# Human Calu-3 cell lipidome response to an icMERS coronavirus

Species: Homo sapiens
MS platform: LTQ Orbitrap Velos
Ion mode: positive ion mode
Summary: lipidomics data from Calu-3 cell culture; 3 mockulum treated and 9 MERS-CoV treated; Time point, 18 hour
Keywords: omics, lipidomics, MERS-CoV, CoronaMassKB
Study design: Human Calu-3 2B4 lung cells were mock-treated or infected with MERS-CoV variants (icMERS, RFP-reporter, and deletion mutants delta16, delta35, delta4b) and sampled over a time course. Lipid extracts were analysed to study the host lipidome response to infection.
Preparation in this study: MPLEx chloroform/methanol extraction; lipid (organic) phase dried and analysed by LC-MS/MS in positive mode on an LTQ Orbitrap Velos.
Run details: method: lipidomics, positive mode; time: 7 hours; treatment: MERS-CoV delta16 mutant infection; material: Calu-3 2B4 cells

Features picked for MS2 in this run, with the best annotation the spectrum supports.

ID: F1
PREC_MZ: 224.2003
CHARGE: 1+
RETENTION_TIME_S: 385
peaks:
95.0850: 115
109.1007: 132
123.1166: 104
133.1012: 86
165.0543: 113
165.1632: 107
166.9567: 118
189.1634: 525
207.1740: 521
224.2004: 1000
The ion is C14H26NO+. Estimated probability 0.99.
Annotated peaks: m/z 95.0850 C7H11+ | m/z 109.1007 C8H13+ | m/z 123.1166 C9H15+ | m/z 165.1632 C12H21+ (loss of C2H5NO) | m/z 189.1634 C14H21+ (loss of H2O + NH3) | m/z 207.1740 C14H23O+ (loss of NH3) | m/z 224.2004 C14H26NO+ precursor

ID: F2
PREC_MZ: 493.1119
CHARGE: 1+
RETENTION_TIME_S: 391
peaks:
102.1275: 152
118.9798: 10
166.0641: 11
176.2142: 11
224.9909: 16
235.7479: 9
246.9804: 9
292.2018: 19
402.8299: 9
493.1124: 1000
Formula C18H18FN8O6P ([M+H]+), rings plus double bonds: 14. No structure assigned.

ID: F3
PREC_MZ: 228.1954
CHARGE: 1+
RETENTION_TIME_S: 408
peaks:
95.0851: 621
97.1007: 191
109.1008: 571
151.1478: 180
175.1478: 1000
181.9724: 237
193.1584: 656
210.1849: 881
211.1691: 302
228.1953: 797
The ion is C13H26NO2+. Likely class: Fatty Acyls. Estimated probability 1.00.
Annotated peaks: m/z 95.0851 C7H11+ | m/z 97.1007 C7H13+ | m/z 109.1008 C8H13+ | m/z 151.1478 C11H19+ (loss of C2H7NO2) | m/z 175.1478 C13H19+ (loss of 2 H2O + NH3) | m/z 193.1584 C13H21O+ (loss of H2O + NH3) | m/z 210.1849 C13H24NO+ (loss of H2O) | m/z 211.1691 C13H23O2+ (loss of NH3) | m/z 228.1953 C13H26NO2+ precursor

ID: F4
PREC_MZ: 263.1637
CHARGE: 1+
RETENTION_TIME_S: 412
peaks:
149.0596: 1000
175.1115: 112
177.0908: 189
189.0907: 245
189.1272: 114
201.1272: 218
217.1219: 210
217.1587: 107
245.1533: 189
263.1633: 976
Likely formula C16H22O3 ([M+H]+, ion C16H23O3+). Estimated probability 0.88.
Annotated peaks: m/z 149.0596 C9H9O2+ | m/z 175.1115 C12H15O+ (loss of C4H8O2) | m/z 177.0908 C11H13O2+ (loss of C5H10O) | m/z 189.0907 C12H13O2+ (loss of C4H10O) | m/z 189.1272 C13H17O+ (loss of C3H6O2) | m/z 201.1272 C14H17O+ (loss of C2H6O2) | m/z 217.1219 C14H17O2+ (loss of C2H6O) | m/z 217.1587 C15H21O+ (loss of CH2O2) | m/z 245.1533 C16H21O2+ (loss of H2O) | m/z 263.1633 C16H23O3+ precursor

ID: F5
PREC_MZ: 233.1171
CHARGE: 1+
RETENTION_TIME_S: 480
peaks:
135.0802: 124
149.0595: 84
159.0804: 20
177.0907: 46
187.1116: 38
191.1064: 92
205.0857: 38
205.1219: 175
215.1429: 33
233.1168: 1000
The ion is C14H17O3+. Estimated probability 0.99.
Annotated peaks: m/z 135.0802 C9H11O+ (loss of C5H6O2) | m/z 149.0595 C9H9O2+ (loss of C5H8O) | m/z 159.0804 C11H11O+ (loss of C3H6O2) | m/z 177.0907 C11H13O2+ (loss of C3H4O) | m/z 187.1116 C13H15O+ (loss of CH2O2) | m/z 191.1064 C12H15O2+ (loss of C2H2O) | m/z 205.0857 C12H13O3+ (loss of C2H4) | m/z 205.1219 C13H17O2+ (loss of CO) | m/z 233.1168 C14H17O3+ precursor

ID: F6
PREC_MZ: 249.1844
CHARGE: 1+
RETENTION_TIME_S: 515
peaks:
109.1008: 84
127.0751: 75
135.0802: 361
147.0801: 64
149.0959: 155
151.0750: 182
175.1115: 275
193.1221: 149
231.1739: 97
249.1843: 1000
The ion is C16H25O2+. Estimated probability 1.00.
Annotated peaks: m/z 109.1008 C8H13+ | m/z 127.0751 C7H11O2+ | m/z 135.0802 C9H11O+ | m/z 147.0801 C10H11O+ | m/z 149.0959 C10H13O+ | m/z 151.0750 C9H11O2+ (loss of C7H14) | m/z 175.1115 C12H15O+ (loss of C4H10O) | m/z 193.1221 C12H17O2+ (loss of C4H8) | m/z 231.1739 C16H23O+ (loss of H2O) | m/z 249.1843 C16H25O2+ precursor

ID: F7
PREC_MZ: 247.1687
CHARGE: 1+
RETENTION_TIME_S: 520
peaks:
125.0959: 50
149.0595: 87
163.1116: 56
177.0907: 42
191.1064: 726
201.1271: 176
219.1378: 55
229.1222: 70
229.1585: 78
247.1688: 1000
The ion is C16H23O2+. Estimated probability 1.00.
Annotated peaks: m/z 125.0959 C8H13O+ | m/z 149.0595 C9H9O2+ (loss of C7H14) | m/z 163.1116 C11H15O+ (loss of C5H8O) | m/z 177.0907 C11H13O2+ (loss of C5H10) | m/z 191.1064 C12H15O2+ (loss of C4H8) | m/z 201.1271 C14H17O+ (loss of C2H6O) | m/z 219.1378 C14H19O2+ (loss of C2H4) | m/z 229.1585 C16H21O+ (loss of H2O) | m/z 247.1688 C16H23O2+ precursor

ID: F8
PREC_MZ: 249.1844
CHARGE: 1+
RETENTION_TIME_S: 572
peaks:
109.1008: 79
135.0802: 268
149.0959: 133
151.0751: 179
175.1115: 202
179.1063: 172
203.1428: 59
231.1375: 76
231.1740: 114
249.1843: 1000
The ion is C16H25O2+. Estimated probability 1.00.
Annotated peaks: m/z 109.1008 C8H13+ | m/z 135.0802 C9H11O+ | m/z 149.0959 C10H13O+ | m/z 151.0751 C9H11O2+ (loss of C7H14) | m/z 175.1115 C12H15O+ (loss of C4H10O) | m/z 179.1063 C11H15O2+ (loss of C5H10) | m/z 203.1428 C14H19O+ (loss of C2H6O) | m/z 231.1740 C16H23O+ (loss of H2O) | m/z 249.1843 C16H25O2+ precursor

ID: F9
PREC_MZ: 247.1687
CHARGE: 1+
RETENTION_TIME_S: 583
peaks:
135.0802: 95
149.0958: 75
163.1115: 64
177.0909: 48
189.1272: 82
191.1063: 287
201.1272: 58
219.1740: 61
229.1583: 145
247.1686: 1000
The ion is C16H23O2+. Estimated probability 0.99.
Annotated peaks: m/z 135.0802 C9H11O+ | m/z 149.0958 C10H13O+ (loss of C6H10O) | m/z 163.1115 C11H15O+ (loss of C5H8O) | m/z 177.0909 C11H13O2+ (loss of C5H10) | m/z 189.1272 C13H17O+ (loss of C3H6O) | m/z 191.1063 C12H15O2+ (loss of C4H8) | m/z 201.1272 C14H17O+ (loss of C2H6O) | m/z 219.1740 C15H23O+ (loss of CO) | m/z 229.1583 C16H21O+ (loss of H2O) | m/z 247.1686 C16H23O2+ precursor

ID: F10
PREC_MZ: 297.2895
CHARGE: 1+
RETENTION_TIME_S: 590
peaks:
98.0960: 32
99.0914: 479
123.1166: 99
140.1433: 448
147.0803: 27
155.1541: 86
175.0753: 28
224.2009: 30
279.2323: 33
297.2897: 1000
Likely formula C18H36N2O ([M+H]+, ion C18H37N2O+). Estimated probability 0.86.
Possible structures for C18H36N2O [M+H]+ (probability): N-(2,2,6,6-tetramethylpiperidin-4-yl)nonanamide, CCCCCCCCC(=O)NC1CC(C)(C)NC(C)(C)C1, p=16% | CC1(C)CC(OC2CC(C)(C)NC(C)(C)C2)CC(C)(C)N1, p=14% | CC1(C)CCCC(C)(C)N1N1C(C)(C)CC(O)CC1(C)C, p=10% | none of these, p=60%
Annotated peaks: m/z 98.0960 C6H12N+ | m/z 99.0914 C5H11N2+ | m/z 123.1166 C9H15+ | m/z 140.1433 C9H18N+ | m/z 155.1541 C9H19N2+ | m/z 224.2009 C14H26NO+ (loss of C4H11N) | m/z 297.2897 C18H37N2O+ precursor

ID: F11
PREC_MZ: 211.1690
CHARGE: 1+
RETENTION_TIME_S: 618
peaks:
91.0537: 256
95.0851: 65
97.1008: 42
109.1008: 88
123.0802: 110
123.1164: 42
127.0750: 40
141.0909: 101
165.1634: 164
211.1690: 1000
Likely formula C13H22O2 ([M+H]+, ion C13H23O2+). Estimated probability 0.97.
Possible structures for C13H22O2 [M+H]+ (probability): 2-heptyl-3,4-dimethyl-2H-furan-5-one, CCCCCCCC1OC(=O)C(C)=C1C, p=18% | 5-methyl-3-(5-methylheptyl)furan-2(5H)-one, CCC(C)CCCCC1=CC(C)OC1=O, p=7% | none of these, p=75%
Annotated peaks: m/z 91.0537 C7H7+ | m/z 95.0851 C7H11+ | m/z 97.1008 C7H13+ | m/z 109.1008 C8H13+ | m/z 123.0802 C8H11O+ (loss of C5H12O) | m/z 123.1164 C9H15+ (loss of C4H8O2) | m/z 127.0750 C7H11O2+ (loss of C6H12) | m/z 141.0909 C8H13O2+ (loss of C5H10) | m/z 165.1634 C12H21+ (loss of CH2O2) | m/z 211.1690 C13H23O2+ precursor

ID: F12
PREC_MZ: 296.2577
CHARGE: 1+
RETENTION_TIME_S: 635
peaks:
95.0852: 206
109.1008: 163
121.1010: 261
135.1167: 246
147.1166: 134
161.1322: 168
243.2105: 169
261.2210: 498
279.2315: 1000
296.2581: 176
The ion is C18H34NO2+. Estimated probability 1.00.
Annotated peaks: m/z 95.0852 C7H11+ | m/z 109.1008 C8H13+ | m/z 121.1010 C9H13+ | m/z 135.1167 C10H15+ | m/z 147.1166 C11H15+ | m/z 161.1322 C12H17+ | m/z 243.2105 C18H27+ (loss of 2 H2O + NH3) | m/z 261.2210 C18H29O+ (loss of H2O + NH3) | m/z 279.2315 C18H31O2+ (loss of NH3) | m/z 296.2581 C18H34NO2+ precursor

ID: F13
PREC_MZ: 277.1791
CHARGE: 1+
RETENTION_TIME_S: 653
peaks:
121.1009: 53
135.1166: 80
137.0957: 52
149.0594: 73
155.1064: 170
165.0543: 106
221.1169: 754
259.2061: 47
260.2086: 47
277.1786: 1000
The ion is C17H25O3+. Estimated probability 1.00.
Annotated peaks: m/z 121.1009 C9H13+ | m/z 135.1166 C10H15+ | m/z 137.0957 C9H13O+ | m/z 149.0594 C9H9O2+ | m/z 155.1064 C9H15O2+ | m/z 165.0543 C9H9O3+ | m/z 221.1169 C13H17O3+ (loss of C4H8) | m/z 277.1786 C17H25O3+ precursor

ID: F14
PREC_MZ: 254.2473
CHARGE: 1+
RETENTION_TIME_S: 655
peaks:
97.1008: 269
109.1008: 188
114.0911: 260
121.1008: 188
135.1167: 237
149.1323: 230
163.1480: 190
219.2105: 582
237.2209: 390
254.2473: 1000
Likely formula C16H31NO ([M+H]+, ion C16H32NO+). Likely class: Fatty Acyls. Estimated probability 0.91.
Annotated peaks: m/z 97.1008 C7H13+ | m/z 109.1008 C8H13+ | m/z 114.0911 C6H12NO+ | m/z 121.1008 C9H13+ | m/z 135.1167 C10H15+ | m/z 219.2105 C16H27+ (loss of H2O + NH3) | m/z 237.2209 C16H29O+ (loss of NH3) | m/z 254.2473 C16H32NO+ precursor

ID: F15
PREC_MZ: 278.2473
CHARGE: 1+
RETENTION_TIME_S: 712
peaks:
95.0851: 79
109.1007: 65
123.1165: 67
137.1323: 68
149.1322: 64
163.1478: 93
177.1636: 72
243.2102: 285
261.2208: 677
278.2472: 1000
The ion is C18H32NO+. Estimated probability 0.98.
Annotated peaks: m/z 95.0851 C7H11+ | m/z 109.1007 C8H13+ | m/z 123.1165 C9H15+ | m/z 137.1323 C10H17+ | m/z 149.1322 C11H17+ | m/z 163.1478 C12H19+ | m/z 177.1636 C13H21+ | m/z 243.2102 C18H27+ (loss of H2O + NH3) | m/z 261.2208 C18H29O+ (loss of NH3) | m/z 278.2472 C18H32NO+ precursor

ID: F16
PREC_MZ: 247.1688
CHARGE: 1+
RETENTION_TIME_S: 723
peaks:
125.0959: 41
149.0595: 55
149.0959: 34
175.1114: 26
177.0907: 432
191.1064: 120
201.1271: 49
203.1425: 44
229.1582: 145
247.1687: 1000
The ion is C16H23O2+. Estimated probability 1.00.
Annotated peaks: m/z 125.0959 C8H13O+ | m/z 149.0595 C9H9O2+ (loss of C7H14) | m/z 149.0959 C10H13O+ (loss of C6H10O) | m/z 175.1114 C12H15O+ (loss of C4H8O) | m/z 177.0907 C11H13O2+ (loss of C5H10) | m/z 191.1064 C12H15O2+ (loss of C4H8) | m/z 201.1271 C14H17O+ (loss of C2H6O) | m/z 203.1425 C14H19O+ (loss of C2H4O) | m/z 229.1582 C16H21O+ (loss of H2O) | m/z 247.1687 C16H23O2+ precursor

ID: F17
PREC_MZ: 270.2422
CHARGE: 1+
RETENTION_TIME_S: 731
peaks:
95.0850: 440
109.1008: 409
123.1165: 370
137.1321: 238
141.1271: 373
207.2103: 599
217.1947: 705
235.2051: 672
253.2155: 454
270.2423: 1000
The ion is C16H32NO2+. Estimated probability 0.99.
Annotated peaks: m/z 95.0850 C7H11+ | m/z 109.1008 C8H13+ | m/z 123.1165 C9H15+ | m/z 137.1321 C10H17+ | m/z 141.1271 C9H17O+ | m/z 207.2103 C15H27+ (loss of CH5NO2) | m/z 217.1947 C16H25+ (loss of 2 H2O + NH3) | m/z 235.2051 C16H27O+ (loss of H2O + NH3) | m/z 253.2155 C16H29O2+ (loss of NH3) | m/z 270.2423 C16H32NO2+ precursor

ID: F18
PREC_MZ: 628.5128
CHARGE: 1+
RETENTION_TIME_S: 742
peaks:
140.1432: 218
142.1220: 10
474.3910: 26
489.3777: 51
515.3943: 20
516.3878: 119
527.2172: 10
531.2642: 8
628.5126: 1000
The ion is best explained as C36H70NO7+.
Annotated peaks: m/z 140.1432 C9H18N+ | m/z 142.1220 C8H16NO+ | m/z 489.3777 C27H53O7+ | m/z 515.3943 C29H55O7+ | m/z 516.3878 C28H54NO7+ | m/z 628.5126 C36H70NO7+ precursor

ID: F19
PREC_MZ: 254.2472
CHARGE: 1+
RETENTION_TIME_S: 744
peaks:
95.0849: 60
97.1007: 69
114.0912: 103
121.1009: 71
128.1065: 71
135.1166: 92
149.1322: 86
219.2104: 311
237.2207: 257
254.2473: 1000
Likely formula C16H31NO ([M+H]+, ion C16H32NO+). Likely class: Fatty Acyls. Estimated probability 0.91.
Annotated peaks: m/z 95.0849 C7H11+ | m/z 97.1007 C7H13+ | m/z 114.0912 C6H12NO+ | m/z 121.1009 C9H13+ | m/z 128.1065 C7H14NO+ | m/z 135.1166 C10H15+ | m/z 219.2104 C16H27+ (loss of H2O + NH3) | m/z 237.2207 C16H29O+ (loss of NH3) | m/z 254.2473 C16H32NO+ precursor

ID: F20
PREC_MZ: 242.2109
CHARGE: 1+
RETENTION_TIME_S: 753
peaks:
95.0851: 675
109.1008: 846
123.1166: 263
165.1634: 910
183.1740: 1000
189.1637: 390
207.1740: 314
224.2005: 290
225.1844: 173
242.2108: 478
Likely formula C14H27NO2 ([M+H]+, ion C14H28NO2+). Estimated probability 0.81.
Annotated peaks: m/z 95.0851 C7H11+ | m/z 109.1008 C8H13+ | m/z 123.1166 C9H15+ | m/z 165.1634 C12H21+ (loss of C2H7NO2) | m/z 183.1740 C12H23O+ (loss of C2H5NO) | m/z 189.1637 C14H21+ (loss of 2 H2O + NH3) | m/z 207.1740 C14H23O+ (loss of H2O + NH3) | m/z 224.2005 C14H26NO+ (loss of H2O) | m/z 225.1844 C14H25O2+ (loss of NH3) | m/z 242.2108 C14H28NO2+ precursor

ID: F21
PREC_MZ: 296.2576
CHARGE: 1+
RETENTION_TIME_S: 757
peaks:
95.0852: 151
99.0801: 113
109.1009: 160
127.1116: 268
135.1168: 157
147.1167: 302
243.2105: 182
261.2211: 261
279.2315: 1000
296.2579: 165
The ion is C18H34NO2+. Estimated probability 0.98.
Annotated peaks: m/z 95.0852 C7H11+ | m/z 99.0801 C6H11O+ | m/z 109.1009 C8H13+ | m/z 127.1116 C8H15O+ | m/z 135.1168 C10H15+ | m/z 147.1167 C11H15+ | m/z 243.2105 C18H27+ (loss of 2 H2O + NH3) | m/z 261.2211 C18H29O+ (loss of H2O + NH3) | m/z 279.2315 C18H31O2+ (loss of NH3) | m/z 296.2579 C18H34NO2+ precursor

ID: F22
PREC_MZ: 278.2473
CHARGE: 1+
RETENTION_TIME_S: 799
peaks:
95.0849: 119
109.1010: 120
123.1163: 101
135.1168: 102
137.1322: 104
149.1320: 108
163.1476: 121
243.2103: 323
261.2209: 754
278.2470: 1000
The ion is C18H32NO+. Estimated probability 0.98.
Annotated peaks: m/z 95.0849 C7H11+ | m/z 109.1010 C8H13+ | m/z 123.1163 C9H15+ | m/z 135.1168 C10H15+ | m/z 137.1322 C10H17+ | m/z 149.1320 C11H17+ | m/z 163.1476 C12H19+ | m/z 243.2103 C18H27+ (loss of H2O + NH3) | m/z 261.2209 C18H29O+ (loss of NH3) | m/z 278.2470 C18H32NO+ precursor

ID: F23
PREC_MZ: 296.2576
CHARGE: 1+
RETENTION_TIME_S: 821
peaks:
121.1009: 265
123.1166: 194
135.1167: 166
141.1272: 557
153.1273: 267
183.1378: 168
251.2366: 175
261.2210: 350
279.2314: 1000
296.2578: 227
The ion is C18H34NO2+. Estimated probability 0.99.
Annotated peaks: m/z 121.1009 C9H13+ | m/z 123.1166 C9H15+ | m/z 135.1167 C10H15+ | m/z 141.1272 C9H17O+ | m/z 153.1273 C10H17O+ | m/z 183.1378 C11H19O2+ | m/z 251.2366 C17H31O+ (loss of CH3NO) | m/z 261.2210 C18H29O+ (loss of H2O + NH3) | m/z 279.2314 C18H31O2+ (loss of NH3) | m/z 296.2578 C18H34NO2+ precursor

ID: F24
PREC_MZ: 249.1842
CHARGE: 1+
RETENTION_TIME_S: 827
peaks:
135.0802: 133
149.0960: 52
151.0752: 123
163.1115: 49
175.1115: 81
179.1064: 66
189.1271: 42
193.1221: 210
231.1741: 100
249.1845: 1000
The ion is C16H25O2+. Estimated probability 1.00.
Annotated peaks: m/z 135.0802 C9H11O+ | m/z 149.0960 C10H13O+ | m/z 151.0752 C9H11O2+ (loss of C7H14) | m/z 163.1115 C11H15O+ (loss of C5H10O) | m/z 175.1115 C12H15O+ (loss of C4H10O) | m/z 179.1064 C11H15O2+ (loss of C5H10) | m/z 189.1271 C13H17O+ (loss of C3H8O) | m/z 193.1221 C12H17O2+ (loss of C4H8) | m/z 231.1741 C16H23O+ (loss of H2O) | m/z 249.1845 C16H25O2+ precursor

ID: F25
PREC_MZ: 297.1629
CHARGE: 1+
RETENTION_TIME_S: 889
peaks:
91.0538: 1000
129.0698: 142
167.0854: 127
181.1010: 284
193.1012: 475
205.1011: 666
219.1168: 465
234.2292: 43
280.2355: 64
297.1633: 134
The ion is C23H21+. Estimated probability 0.94.
Annotated peaks: m/z 91.0538 C7H7+ | m/z 129.0698 C10H9+ | m/z 167.0854 C13H11+ | m/z 181.1010 C14H13+ | m/z 193.1012 C15H13+ | m/z 205.1011 C16H13+ (loss of C7H8) | m/z 219.1168 C17H15+ (loss of C6H6) | m/z 297.1633 C23H21+ precursor

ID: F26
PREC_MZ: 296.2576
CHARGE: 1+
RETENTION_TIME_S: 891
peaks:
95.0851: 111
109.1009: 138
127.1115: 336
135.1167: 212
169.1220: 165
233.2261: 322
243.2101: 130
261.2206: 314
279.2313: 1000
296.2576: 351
The ion is C18H34NO2+. Estimated probability 1.00.
Annotated peaks: m/z 95.0851 C7H11+ | m/z 109.1009 C8H13+ | m/z 127.1115 C8H15O+ | m/z 135.1167 C10H15+ | m/z 169.1220 C10H17O2+ | m/z 233.2261 C17H29+ (loss of CH5NO2) | m/z 243.2101 C18H27+ (loss of 2 H2O + NH3) | m/z 261.2206 C18H29O+ (loss of H2O + NH3) | m/z 279.2313 C18H31O2+ (loss of NH3) | m/z 296.2576 C18H34NO2+ precursor

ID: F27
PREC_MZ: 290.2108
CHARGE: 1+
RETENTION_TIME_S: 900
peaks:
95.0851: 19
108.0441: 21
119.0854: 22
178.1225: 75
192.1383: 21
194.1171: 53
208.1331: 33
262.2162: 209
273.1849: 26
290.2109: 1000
The ion is C18H28NO2+. Estimated probability 0.96.
Annotated peaks: m/z 95.0851 C7H11+ | m/z 108.0441 C6H6NO+ | m/z 119.0854 C9H11+ | m/z 178.1225 C11H16NO+ | m/z 192.1383 C12H18NO+ (loss of C6H10O) | m/z 194.1171 C11H16NO2+ (loss of C7H12) | m/z 208.1331 C12H18NO2+ (loss of C6H10) | m/z 262.2162 C17H28NO+ (loss of CO) | m/z 273.1849 C18H25O2+ (loss of NH3) | m/z 290.2109 C18H28NO2+ precursor

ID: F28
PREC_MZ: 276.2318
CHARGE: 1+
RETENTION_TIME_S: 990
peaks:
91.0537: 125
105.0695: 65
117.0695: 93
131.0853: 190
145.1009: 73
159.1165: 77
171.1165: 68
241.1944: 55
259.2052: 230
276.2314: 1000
The ion is C18H30NO+. Estimated probability 0.97.
Annotated peaks: m/z 91.0537 C7H7+ | m/z 105.0695 C8H9+ | m/z 117.0695 C9H9+ | m/z 131.0853 C10H11+ | m/z 145.1009 C11H13+ | m/z 159.1165 C12H15+ | m/z 241.1944 C18H25+ (loss of H2O + NH3) | m/z 259.2052 C18H27O+ (loss of NH3) | m/z 276.2314 C18H30NO+ precursor

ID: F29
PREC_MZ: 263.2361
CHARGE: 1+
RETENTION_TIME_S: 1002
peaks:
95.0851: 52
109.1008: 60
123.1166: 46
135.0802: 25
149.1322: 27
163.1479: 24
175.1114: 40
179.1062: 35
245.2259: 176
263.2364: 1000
The ion is C18H31O+. Likely class: Fatty Acyls. Estimated probability 1.00.
Annotated peaks: m/z 95.0851 C7H11+ | m/z 109.1008 C8H13+ | m/z 123.1166 C9H15+ | m/z 135.0802 C9H11O+ | m/z 149.1322 C11H17+ | m/z 163.1479 C12H19+ | m/z 245.2259 C18H29+ (loss of H2O) | m/z 263.2364 C18H31O+ precursor

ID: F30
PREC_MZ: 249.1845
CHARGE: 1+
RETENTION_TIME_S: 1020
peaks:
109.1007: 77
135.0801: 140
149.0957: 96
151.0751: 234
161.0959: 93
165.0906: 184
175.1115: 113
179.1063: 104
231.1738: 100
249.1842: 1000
Likely formula C16H24O2 ([M+H]+, ion C16H25O2+). Estimated probability 0.96.
Annotated peaks: m/z 109.1007 C8H13+ | m/z 135.0801 C9H11O+ | m/z 149.0957 C10H13O+ | m/z 151.0751 C9H11O2+ (loss of C7H14) | m/z 161.0959 C11H13O+ (loss of C5H12O) | m/z 165.0906 C10H13O2+ (loss of C6H12) | m/z 175.1115 C12H15O+ (loss of C4H10O) | m/z 179.1063 C11H15O2+ (loss of C5H10) | m/z 231.1738 C16H23O+ (loss of H2O) | m/z 249.1842 C16H25O2+ precursor
